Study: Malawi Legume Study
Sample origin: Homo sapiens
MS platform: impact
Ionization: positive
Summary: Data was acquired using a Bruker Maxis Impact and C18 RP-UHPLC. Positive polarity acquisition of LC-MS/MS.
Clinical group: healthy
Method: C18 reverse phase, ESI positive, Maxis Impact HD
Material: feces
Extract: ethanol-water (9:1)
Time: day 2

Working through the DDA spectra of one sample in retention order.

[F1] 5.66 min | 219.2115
93.0689:68[C7H9+] 95.0872:62[C7H11+] 107.0851:96[C8H11+] 109.1009:60[C8H13+] 121.1015:95[C9H13+] 135.1163:262[C10H15+] 149.0150:56 149.1345:125[C11H17+] 163.1485:78[C12H19+] 184.1057:50 203.0611:49 209.0827:52 217.0751:70 219.2103:999[precursor]
Call: The ion is C16H27+. (p = 0.95).
Candidates for C16H26 [M+H]+, with the chance of each: 15% 4,8,12-trimethyltrideca 1,3,7,11-tetraene, C=CC=C(C)CCC=C(C)CCC=C(C)C | 4% C=C1CCC23C(C)CCC(C(C)C)C2C13C | 3% 3,7,7,10-tetramethyltricyclo[6.4.0.01,3]dodec-9-ene, CC1=CC2C(C)(C)CCCC3(C)CC23CC1 | 78% not listed

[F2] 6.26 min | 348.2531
103.0225:58 109.1025:51[C8H13+] 110.0748:41 111.1212:65 120.0808:999[C8H10N+] 121.0863:109 127.0080:33 149.0177:42 149.0642:53 166.0856:768[C9H12NO2+] 183.1736:134[C12H23O+] 291.2390:39 330.1718:51 346.1697:37
Call: The ion is C21H34NO3+. Class: Carboxylic acids and derivatives. (p = 1.00)

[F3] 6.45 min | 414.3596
86.0966:518[C5H12N+] 87.0985:76 123.1131:37 132.1026:887[C6H14NO2+] 133.1046:89 134.1091:47 173.0534:38 329.1926:41 346.2407:39 367.2145:41 378.3377:75[C24H44NO2+] 395.1461:41 396.3525:999[C24H46NO3+] 397.3505:330
Call: The ion is C24H48NO4+. Class: Carboxylic acids and derivatives. (p = 1.00)

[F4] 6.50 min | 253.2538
81.0704:194[C6H9+] 83.0830:36 85.0643:34[C5H9O+] 95.0863:79[C7H11+] 97.1009:70[C7H13+] 109.1022:85[C8H13+] 111.1151:37 123.1183:141[C9H15+] 125.1327:28[C9H17+] 141.1264:574[C9H17O+] 142.1306:74 179.1842:27 235.2419:172[C17H31+] 253.2540:999[precursor]
Call: The ion is C17H33O+. (p = 1.00)

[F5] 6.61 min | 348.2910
86.1055:69 89.0583:79 111.1111:69 121.0642:999[C8H9O+] 122.0694:66 133.0879:66 138.0936:285 151.0958:265 166.0894:99 287.1227:99 299.1953:79 327.1892:71 333.2990:122 348.2933:711[precursor]
Call: The ion is C22H38NO2+. Class: Phenols. (p = 0.96)

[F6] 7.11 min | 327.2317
81.0701:115[C6H9+] 107.0828:62 131.0881:86 133.0999:155 139.1104:85[C7H16NaO+] 149.1294:99 161.1290:78 163.1496:152[C12H19+] 165.1622:74 167.1453:82[C11H19O+] 245.2317:96 263.2383:94[C18H31O+] 309.2784:94 327.2319:999[precursor]
Call: The ion is C20H32NaO2+. Another ion of the same compound would help confirm this. (p = 0.97)

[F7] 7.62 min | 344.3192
81.0702:153[C6H9+] 109.1053:81 111.1157:86[C8H15+] 125.1329:145[C9H17+] 141.1283:172[C9H17O+] 163.0767:92 169.1569:66 253.2566:73 263.2377:118[C18H31O+] 281.2470:128[C18H33O2+] 299.2621:999[C18H35O3+] 300.2608:229 327.2946:314 328.2913:66
Call: C20H42NO3+; most likely C20H38O3 as [M+NH4]+. No structure assigned. Class: Fatty Acyls. (p = 0.94).
Candidates for C20H38O3 [M+NH4]+, with the chance of each: 15% ethyl 10-oxooctadecanoate, CCCCCCCCC(=O)CCCCCCCCC(=O)OCC | 85% not listed

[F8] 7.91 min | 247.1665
109.0605:64 124.0485:100 124.0885:999[C6H10N3+] 125.0943:210 126.0589:71 148.0888:176[C8H10N3+] 165.1101:117 191.0299:68 192.0765:54 200.1009:51 206.1416:98[C10H16N5+] 216.1875:90 221.1524:137[C10H17N6+] 247.1702:469[precursor]
Call: The ion is C12H19N6+. (p = 0.92)

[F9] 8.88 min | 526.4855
97.1029:162[C7H13+] 190.0238:156 224.2414:220 236.2369:987[C16H30N+] 237.2384:291 252.2687:206[C17H34N+] 254.2436:167 264.2716:394[C18H34N+] 265.2711:173 490.4628:314[C32H60NO2+] 508.4701:999[C32H62NO3+] 509.4783:273 524.3196:215 524.8266:200
Call: The ion is C32H64NO4+. (p = 0.97)

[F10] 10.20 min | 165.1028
83.0610:62[C4H7N2+] 84.0473:31 107.0611:50[C6H7N2+] 121.0759:32 122.0820:26 123.0907:67[C7H11N2+] 124.0881:999 125.0833:104 138.0849:23 147.0917:34 148.0869:52 149.0908:26
Call: Ion formula probably C9H13N2O+. Another ion of the same compound would help confirm this. (p = 0.71)
